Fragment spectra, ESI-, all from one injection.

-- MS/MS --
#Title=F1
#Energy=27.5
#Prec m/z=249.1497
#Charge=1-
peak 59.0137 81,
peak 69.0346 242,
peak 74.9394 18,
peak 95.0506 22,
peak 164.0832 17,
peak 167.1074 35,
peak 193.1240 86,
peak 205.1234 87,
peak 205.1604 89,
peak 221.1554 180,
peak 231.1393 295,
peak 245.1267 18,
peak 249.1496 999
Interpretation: The ion is C15H21O3-. Likely class: Fatty Acyls.
Peaks:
- 59.0137 C2H3O2-
- 69.0346 C4H5O-
- 95.0506 C6H7O-
- 167.1074 C10H15O2- (C5H6O lost)
- 193.1240 C12H17O2- (C3H4O lost)
- 205.1234 C13H17O2- (C2H4O lost)
- 205.1604 C14H21O- (CO2 lost)
- 221.1554 C14H21O2- (CO lost)
- 231.1393 C15H19O2- (H2O lost)
- 249.1496 C15H21O3- precursor

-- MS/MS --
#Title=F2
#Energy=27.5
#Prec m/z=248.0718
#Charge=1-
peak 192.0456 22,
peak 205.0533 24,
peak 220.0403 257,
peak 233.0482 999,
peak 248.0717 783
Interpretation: Ion C16H10NO2-, likely [M-H]- of C16H11NO2; structure open.

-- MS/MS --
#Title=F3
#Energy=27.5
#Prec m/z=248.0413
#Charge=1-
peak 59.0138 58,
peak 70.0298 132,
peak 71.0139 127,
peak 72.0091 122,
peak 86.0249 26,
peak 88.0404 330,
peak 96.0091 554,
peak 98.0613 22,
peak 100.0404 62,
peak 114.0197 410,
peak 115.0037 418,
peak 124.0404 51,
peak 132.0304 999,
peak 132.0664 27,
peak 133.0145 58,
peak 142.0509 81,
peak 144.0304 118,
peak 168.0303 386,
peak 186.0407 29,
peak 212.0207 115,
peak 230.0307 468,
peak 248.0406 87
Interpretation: The ion is C8H10NO8-. Likely class: Carboxylic acids and derivatives.
Peaks:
- 59.0138 C2H3O2-
- 70.0298 C3H4NO-
- 71.0139 C3H3O2-
- 72.0091 C2H2NO2-
- 88.0404 C3H6NO2-
- 96.0091 C4H2NO2-
- 100.0404 C4H6NO2-
- 114.0197 C4H4NO3-
- 115.0037 C4H3O4-
- 124.0404 C6H6NO2-
- 132.0304 C4H6NO4-
- 133.0145 C4H5O5-
- 142.0509 C6H8NO3-
- 144.0304 C5H6NO4-
- 168.0303 C7H6NO4- (CH4O4 lost)
- 212.0207 C8H6NO6- (2 H2O lost)
- 230.0307 C8H8NO7- (H2O lost)
- 248.0406 C8H10NO8- precursor

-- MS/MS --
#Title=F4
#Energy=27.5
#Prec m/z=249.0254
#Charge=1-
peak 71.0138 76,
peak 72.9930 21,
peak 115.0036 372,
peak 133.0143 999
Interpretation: The ion is C8H9O9-.
Peaks:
- 71.0138 C3H3O2-
- 115.0036 C4H3O4-
- 133.0143 C4H5O5-

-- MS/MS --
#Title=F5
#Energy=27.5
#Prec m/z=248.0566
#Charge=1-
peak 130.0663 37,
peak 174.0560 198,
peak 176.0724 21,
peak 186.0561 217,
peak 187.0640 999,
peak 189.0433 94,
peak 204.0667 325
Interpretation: Ion C12H10NO5-, likely [M-H]- of C12H11NO5; structure open.
Peaks:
- 174.0560 C10H8NO2- (C2H2O3 lost)
- 186.0561 C11H8NO2- (CH2O3 lost)
- 187.0640 C11H9NO2-•
- 204.0667 C11H10NO3- (CO2 lost)

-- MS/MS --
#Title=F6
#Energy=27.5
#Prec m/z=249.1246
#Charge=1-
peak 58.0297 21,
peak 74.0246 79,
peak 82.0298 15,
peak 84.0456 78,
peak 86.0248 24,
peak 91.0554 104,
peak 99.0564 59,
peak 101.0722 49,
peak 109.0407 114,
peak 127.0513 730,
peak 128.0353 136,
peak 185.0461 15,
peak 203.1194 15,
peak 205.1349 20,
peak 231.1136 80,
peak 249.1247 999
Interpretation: Ion C13H17N2O3-, likely [M-H]- of C13H18N2O3; structure open. Likely class: Carboxylic acids and derivatives.
Peaks:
- 74.0246 C2H4NO2-
- 84.0456 C4H6NO-
- 91.0554 C7H7-
- 99.0564 C4H7N2O-
- 101.0722 C4H9N2O-
- 109.0407 C5H5N2O-
- 127.0513 C5H7N2O2-
- 128.0353 C5H6NO3-
- 231.1136 C13H15N2O2- (H2O lost)
- 249.1247 C13H17N2O3- precursor
Ranked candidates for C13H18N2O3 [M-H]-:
- 18% 2-amino-5-oxo-5-(2-phenylethylamino)pentanoic acid, NC(CCC(=O)NCCc1ccccc1)C(=O)O (in silico)
- 4% 5-amino-5-oxo-2-(2-phenylethylamino)pentanoic acid, NC(=O)CCC(NCCc1ccccc1)C(=O)O
- 78% none of these

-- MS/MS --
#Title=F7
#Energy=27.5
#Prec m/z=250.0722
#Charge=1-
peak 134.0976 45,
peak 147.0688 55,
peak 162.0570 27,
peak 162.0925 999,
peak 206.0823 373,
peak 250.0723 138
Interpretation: Ion C12H12NO5-, likely [M-H]- of C12H13NO5; structure open.
Peaks:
- 134.0976 C9H12N-
- 162.0925 C10H12NO- (C2O4 lost)
- 206.0823 C11H12NO3- (CO2 lost)
- 250.0723 C12H12NO5- precursor
Ranked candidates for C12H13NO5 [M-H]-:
- 29% 2-(phenylcarbonylamino)pentanedioic acid, O=C(O)CCC(NC(=O)c1ccccc1)C(=O)O
- 13% CC1(C)OC(=O)NC(C(=O)O)c2ccc(O)cc21
- 58% none of these

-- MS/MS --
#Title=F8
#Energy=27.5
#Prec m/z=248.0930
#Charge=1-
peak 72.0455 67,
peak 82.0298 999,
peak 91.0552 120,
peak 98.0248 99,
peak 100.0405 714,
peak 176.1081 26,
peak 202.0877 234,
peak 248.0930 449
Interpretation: The ion is C13H14NO4-.
Peaks:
- 72.0455 C3H6NO-
- 82.0298 C4H4NO-
- 91.0552 C7H7-
- 98.0248 C4H4NO2-
- 100.0405 C4H6NO2-
- 202.0877 C12H12NO2- (CH2O2 lost)
- 248.0930 C13H14NO4- precursor

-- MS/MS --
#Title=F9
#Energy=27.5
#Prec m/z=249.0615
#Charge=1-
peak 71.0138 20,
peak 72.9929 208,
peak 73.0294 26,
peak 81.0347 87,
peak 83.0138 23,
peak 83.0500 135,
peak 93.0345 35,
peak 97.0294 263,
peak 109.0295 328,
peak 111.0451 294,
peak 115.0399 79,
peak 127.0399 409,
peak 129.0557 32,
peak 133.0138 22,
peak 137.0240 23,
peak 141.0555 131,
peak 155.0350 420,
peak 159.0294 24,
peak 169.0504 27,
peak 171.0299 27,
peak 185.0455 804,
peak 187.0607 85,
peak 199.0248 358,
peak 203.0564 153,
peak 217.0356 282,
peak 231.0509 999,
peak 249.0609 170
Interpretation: The ion is C9H13O8-.
Peaks:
- 72.9929 C2HO3-
- 81.0347 C5H5O-
- 83.0500 C5H7O-
- 97.0294 C5H5O2-
- 109.0295 C6H5O2-
- 111.0451 C6H7O2-
- 115.0399 C5H7O3-
- 127.0399 C6H7O3-
- 141.0555 C7H9O3-
- 155.0350 C7H7O4- (C2H6O4 lost)
- 185.0455 C8H9O5- (CH2O2 + H2O lost)
- 187.0607 C8H11O5- (CH2O3 lost)
- 199.0248 C8H7O6- (CH6O2 lost)
- 203.0564 C8H11O6- (CH2O2 lost)
- 217.0356 C8H9O7- (CH4O lost)
- 231.0509 C9H11O7- (H2O lost)
- 249.0609 C9H13O8- precursor

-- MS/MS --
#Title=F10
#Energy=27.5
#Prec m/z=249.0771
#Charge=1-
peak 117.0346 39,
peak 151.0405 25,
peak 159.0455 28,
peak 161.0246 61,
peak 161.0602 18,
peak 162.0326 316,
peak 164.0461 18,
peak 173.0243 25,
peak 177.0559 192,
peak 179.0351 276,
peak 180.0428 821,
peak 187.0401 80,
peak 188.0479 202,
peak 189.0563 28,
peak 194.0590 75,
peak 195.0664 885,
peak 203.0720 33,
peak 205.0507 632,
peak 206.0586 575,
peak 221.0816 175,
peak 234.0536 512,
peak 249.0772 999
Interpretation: Ion C13H13O5-, likely [M-H]- of C13H14O5; structure open.
Peaks:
- 117.0346 C8H5O-
- 161.0246 C9H5O3- (C4H8O2 lost)
- 162.0326 C9H6O3-•
- 177.0559 C10H9O3- (C3H4O2 lost)
- 179.0351 C9H7O4- (C4H6O lost)
- 180.0428 C9H8O4-•
- 187.0401 C11H7O3- (C2H6O2 lost)
- 188.0479 C11H8O3-•
- 195.0664 C10H11O4- (C3H2O lost)
- 205.0507 C11H9O4- (C2H4O lost)
- 206.0586 C11H10O4-•
- 221.0816 C12H13O4- (CO lost)
- 234.0536 C12H10O5-•
- 249.0772 C13H13O5- precursor
Ranked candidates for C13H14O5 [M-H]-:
- 11% C=C(C=O)Oc1c(O)cc(C=CCO)cc1OC (in silico)
- 89% none of these

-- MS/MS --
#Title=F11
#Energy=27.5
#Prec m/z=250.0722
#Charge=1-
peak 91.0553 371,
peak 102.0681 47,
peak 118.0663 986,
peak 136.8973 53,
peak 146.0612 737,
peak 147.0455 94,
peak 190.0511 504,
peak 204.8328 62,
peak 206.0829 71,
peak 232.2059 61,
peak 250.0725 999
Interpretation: The ion is C12H12NO5-. Likely class: Carboxylic acids and derivatives.
Peaks:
- 91.0553 C7H7-
- 118.0663 C8H8N-
- 146.0612 C9H8NO-
- 147.0455 C9H7O2-
- 190.0511 C10H8NO3- (C2H4O2 lost)
- 206.0829 C11H12NO3- (CO2 lost)
- 250.0725 C12H12NO5- precursor

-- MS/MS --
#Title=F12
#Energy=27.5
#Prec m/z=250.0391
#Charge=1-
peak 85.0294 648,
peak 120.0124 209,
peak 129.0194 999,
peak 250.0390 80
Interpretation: The ion is C8H12NO6S-. Likely class: Carboxylic acids and derivatives.
Peaks:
- 85.0294 C4H5O2-
- 120.0124 C3H6NO2S-
- 129.0194 C5H5O4-
- 250.0390 C8H12NO6S- precursor

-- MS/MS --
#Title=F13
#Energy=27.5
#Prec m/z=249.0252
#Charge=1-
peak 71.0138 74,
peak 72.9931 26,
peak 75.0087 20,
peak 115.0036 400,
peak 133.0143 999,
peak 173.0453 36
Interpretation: The ion is C8H9O9-.
Peaks:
- 71.0138 C3H3O2-
- 115.0036 C4H3O4-
- 133.0143 C4H5O5-

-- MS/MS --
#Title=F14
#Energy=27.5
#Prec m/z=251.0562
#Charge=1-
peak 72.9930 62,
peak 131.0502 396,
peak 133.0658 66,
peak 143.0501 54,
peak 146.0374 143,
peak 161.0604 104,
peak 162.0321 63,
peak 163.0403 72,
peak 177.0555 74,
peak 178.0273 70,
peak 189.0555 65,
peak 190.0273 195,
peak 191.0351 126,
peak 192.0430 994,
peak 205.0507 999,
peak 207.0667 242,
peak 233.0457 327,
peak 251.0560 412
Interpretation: The ion is C12H11O6-.
Peaks:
- 72.9930 C2HO3-
- 131.0502 C9H7O-
- 133.0658 C9H9O-
- 143.0501 C10H7O-
- 146.0374 C9H6O2-•
- 161.0604 C10H9O2- (C2H2O4 lost)
- 163.0403 C9H7O3- (C3H4O3 lost)
- 177.0555 C10H9O3- (C2H2O3 lost)
- 189.0555 C11H9O3- (CH2O3 lost)
- 190.0273 C10H6O4-•
- 191.0351 C10H7O4- (C2H4O2 lost)
- 192.0430 C10H8O4-•
- 205.0507 C11H9O4- (CH2O2 lost)
- 207.0667 C11H11O4- (CO2 lost)
- 233.0457 C12H9O5- (H2O lost)
- 251.0560 C12H11O6- precursor

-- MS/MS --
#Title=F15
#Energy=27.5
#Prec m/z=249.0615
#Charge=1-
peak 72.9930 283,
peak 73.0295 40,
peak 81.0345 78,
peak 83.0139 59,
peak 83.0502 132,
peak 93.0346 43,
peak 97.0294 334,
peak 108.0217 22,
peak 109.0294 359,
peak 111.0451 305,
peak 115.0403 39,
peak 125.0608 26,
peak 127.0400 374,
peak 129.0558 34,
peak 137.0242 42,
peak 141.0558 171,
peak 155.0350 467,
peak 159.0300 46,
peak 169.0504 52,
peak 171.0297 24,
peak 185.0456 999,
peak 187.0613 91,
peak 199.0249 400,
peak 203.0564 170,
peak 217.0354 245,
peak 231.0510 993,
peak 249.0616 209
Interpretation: The ion is C9H13O8-.
Peaks:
- 72.9930 C2HO3-
- 73.0295 C3H5O2-
- 81.0345 C5H5O-
- 83.0139 C4H3O2-
- 83.0502 C5H7O-
- 93.0346 C6H5O-
- 97.0294 C5H5O2-
- 109.0294 C6H5O2-
- 111.0451 C6H7O2-
- 127.0400 C6H7O3-
- 137.0242 C7H5O3-
- 141.0558 C7H9O3-
- 155.0350 C7H7O4- (C2H6O4 lost)
- 159.0300 C6H7O5- (C3H6O3 lost)
- 169.0504 C8H9O4- (CH4O4 lost)
- 185.0456 C8H9O5- (CH2O2 + H2O lost)
- 187.0613 C8H11O5- (CH2O3 lost)
- 199.0249 C8H7O6- (CH6O2 lost)
- 203.0564 C8H11O6- (CH2O2 lost)
- 217.0354 C8H9O7- (CH4O lost)
- 231.0510 C9H11O7- (H2O lost)
- 249.0616 C9H13O8- precursor

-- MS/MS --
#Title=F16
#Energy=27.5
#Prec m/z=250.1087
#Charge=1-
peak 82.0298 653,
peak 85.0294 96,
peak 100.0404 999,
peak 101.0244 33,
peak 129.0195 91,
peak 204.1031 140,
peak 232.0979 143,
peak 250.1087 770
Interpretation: The ion is C13H16NO4-.
Peaks:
- 82.0298 C4H4NO-
- 85.0294 C4H5O2-
- 100.0404 C4H6NO2-
- 129.0195 C5H5O4-
- 204.1031 C12H14NO2- (CH2O2 lost)
- 232.0979 C13H14NO3- (H2O lost)
- 250.1087 C13H16NO4- precursor

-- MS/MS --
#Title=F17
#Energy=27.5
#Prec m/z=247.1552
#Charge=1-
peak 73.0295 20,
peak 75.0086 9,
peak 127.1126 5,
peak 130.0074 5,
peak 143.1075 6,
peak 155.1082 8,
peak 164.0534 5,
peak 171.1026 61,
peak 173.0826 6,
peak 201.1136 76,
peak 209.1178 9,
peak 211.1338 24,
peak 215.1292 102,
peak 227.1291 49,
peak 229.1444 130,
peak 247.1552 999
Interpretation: Ion C12H23O5-, likely [M-H]- of C12H24O5; structure open.
Peaks:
- 73.0295 C3H5O2-
- 75.0086 C2H3O3-
- 143.1075 C8H15O2-
- 155.1082 C9H15O2- (C3H8O3 lost)
- 171.1026 C9H15O3- (C3H8O2 lost)
- 173.0826 C8H13O4- (C4H10O lost)
- 201.1136 C10H17O4- (C2H6O lost)
- 211.1338 C12H19O3- (2 H2O lost)
- 215.1292 C11H19O4- (CH4O lost)
- 229.1444 C12H21O4- (H2O lost)
- 247.1552 C12H23O5- precursor
Ranked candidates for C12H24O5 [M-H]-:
- 12% O=C(O)CCCCCCCC(O)C(O)CCO (in silico)
- 6% CC(O)C(O)C(O)CCCCCCCC(=O)O (in silico)
- 82% none of these

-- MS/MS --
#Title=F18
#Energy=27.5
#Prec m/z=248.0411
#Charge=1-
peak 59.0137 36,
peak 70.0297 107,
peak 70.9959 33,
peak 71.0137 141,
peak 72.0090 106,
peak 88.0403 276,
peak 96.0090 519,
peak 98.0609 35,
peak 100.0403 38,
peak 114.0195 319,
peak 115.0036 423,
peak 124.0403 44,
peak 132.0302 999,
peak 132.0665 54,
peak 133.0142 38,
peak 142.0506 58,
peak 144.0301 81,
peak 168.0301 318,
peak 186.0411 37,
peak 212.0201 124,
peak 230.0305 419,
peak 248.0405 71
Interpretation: The ion is C8H10NO8-. Likely class: Carboxylic acids and derivatives.
Peaks:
- 70.0297 C3H4NO-
- 71.0137 C3H3O2-
- 72.0090 C2H2NO2-
- 88.0403 C3H6NO2-
- 96.0090 C4H2NO2-
- 114.0195 C4H4NO3-
- 115.0036 C4H3O4-
- 124.0403 C6H6NO2-
- 132.0302 C4H6NO4-
- 132.0665 C5H10NO3-
- 142.0506 C6H8NO3-
- 144.0301 C5H6NO4-
- 168.0301 C7H6NO4- (CH4O4 lost)
- 212.0201 C8H6NO6- (2 H2O lost)
- 230.0305 C8H8NO7- (H2O lost)
- 248.0405 C8H10NO8- precursor

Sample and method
Organism listed for the study: Coptis chinensis
Acquired on: Q Exactive
Dataset: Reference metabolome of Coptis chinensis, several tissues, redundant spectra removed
